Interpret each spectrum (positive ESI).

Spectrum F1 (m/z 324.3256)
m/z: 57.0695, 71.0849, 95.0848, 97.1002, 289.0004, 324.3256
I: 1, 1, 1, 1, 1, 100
assignment: C4H9+, C5H11+, C7H11+, C7H13+, -, C21H42NO+ (precursor)
Call: The ion is C21H42NO+. (p = 0.98). It comes off at 19.0 min.

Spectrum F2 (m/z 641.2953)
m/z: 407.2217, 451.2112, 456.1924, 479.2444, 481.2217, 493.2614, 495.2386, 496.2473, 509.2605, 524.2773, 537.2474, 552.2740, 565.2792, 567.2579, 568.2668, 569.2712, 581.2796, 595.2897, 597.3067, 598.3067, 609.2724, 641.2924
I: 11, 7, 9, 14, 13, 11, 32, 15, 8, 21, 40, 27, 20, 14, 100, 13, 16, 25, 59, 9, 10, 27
assignment: -, -, -, -, -, -, C30H31N4O3+, C32H34NO4+, -, C34H38NO4+, C32H33N4O4+, C35H38NO5+, C34H37N4O4+, C33H35N4O5+, C35H38NO6+, -, -, C35H39N4O5+, C35H41N4O5+, -, -, C36H41N4O7+ (precursor)
Call: C36H41N4O7+; most likely C36H40N4O7 as [M+H]+. No structure assigned. Likely class: Tetrapyrroles and derivatives. (p = 0.93). It comes off at 19.0 min.
Candidates for C36H40N4O7 [M+H]+, with the chance of each: CCC1c2cc3[nH]c4c(c3C)C(=O)C(O)(C(=O)OC)c4c3nc(cc4[nH]c(cc(n2)C1C)c(C(C)=O)c4C)C(C)C3CCC(=O)OC, p=0.04; CCC1=C(C)C2=CC3=NC(=C(C)C3=CO)C=C3NC(=C(CC(=O)OC)C4=NC(=CC1=N2)C(C)=C4C(=O)OC)C(CCC(=O)OC)C3C, p=0.03; CCC1=C(C)C2=NC1=CC1=NC(=C(CC(=O)OC)C3=NC(=CC4=NC(=C2)C(C(C)O)=C4C)C(C)C3CCC(=O)OC)C(C(=O)O)=C1C (in silico), p=0.03; other, p=0.90

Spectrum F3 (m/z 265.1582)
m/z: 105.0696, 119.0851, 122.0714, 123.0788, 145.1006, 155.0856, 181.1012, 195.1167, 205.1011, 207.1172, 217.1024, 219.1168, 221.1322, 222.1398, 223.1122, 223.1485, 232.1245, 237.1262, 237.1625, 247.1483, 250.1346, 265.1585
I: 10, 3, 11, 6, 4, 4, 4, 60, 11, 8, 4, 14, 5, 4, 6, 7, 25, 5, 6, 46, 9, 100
assignment: C8H9+, C9H11+, C8H10O+•, -, C11H13+, C12H11+, C14H13+, C15H15+, C16H13+, C16H15+, -, C17H15+, C17H17+, -, -, C17H19+, C18H16+•, C17H17O+, C18H21+, C19H19+, C18H18O+•, C19H21O+ (precursor)
Call: The ion is C19H21O+. (p = 0.97). It comes off at 19.0 min.

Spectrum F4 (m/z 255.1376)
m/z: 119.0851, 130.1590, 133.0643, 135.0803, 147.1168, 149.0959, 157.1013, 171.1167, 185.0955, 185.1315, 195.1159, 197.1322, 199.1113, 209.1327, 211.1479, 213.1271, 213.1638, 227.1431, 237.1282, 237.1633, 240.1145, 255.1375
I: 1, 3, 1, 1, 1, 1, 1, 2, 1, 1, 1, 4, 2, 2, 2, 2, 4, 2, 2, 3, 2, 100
assignment: C9H11+, -, C9H9O+, C9H11O+, C11H15+, C10H13O+, C12H13+, C13H15+, C13H13O+, C14H17+, C15H15+, C15H17+, C14H15O+, C16H17+, C16H19+, C15H17O+, -, C16H19O+, -, -, C16H16O2+•, C17H19O2+ (precursor)
Call: The ion is C17H19O2+. (p = 0.94). It comes off at 18.9 min.

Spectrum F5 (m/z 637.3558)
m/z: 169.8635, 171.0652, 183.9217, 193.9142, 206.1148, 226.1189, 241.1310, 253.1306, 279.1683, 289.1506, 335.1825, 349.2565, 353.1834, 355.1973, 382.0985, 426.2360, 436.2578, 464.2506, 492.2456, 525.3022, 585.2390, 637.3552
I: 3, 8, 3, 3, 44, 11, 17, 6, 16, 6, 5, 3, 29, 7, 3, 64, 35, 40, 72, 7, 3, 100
assignment: -, -, -, -, C10H17NNaO2+, -, C13H18N2NaO+, C14H18N2NaO+, -, -, -, -, C19H26N2NaO3+, -, -, C22H33N3NaO4+, C26H34N3O3+, C25H35N3NaO4+, C26H35N3NaO5+, C27H42N4NaO5+, -, C33H50N4NaO7+ (precursor)
Call: C33H50N4NaO7+; most likely C33H50N4O7 as [M+Na]+. No structure assigned. (p = 0.92). It comes off at 19.0 min.

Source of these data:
Source given for the study: environmental samples
Instrument: Q Exactive
Preparation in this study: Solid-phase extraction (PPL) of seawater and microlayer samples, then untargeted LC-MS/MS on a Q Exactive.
Setting: seaspray mesocosm
Material: dissolved organic matter
Extract: solid-phase extraction (PPL)
Data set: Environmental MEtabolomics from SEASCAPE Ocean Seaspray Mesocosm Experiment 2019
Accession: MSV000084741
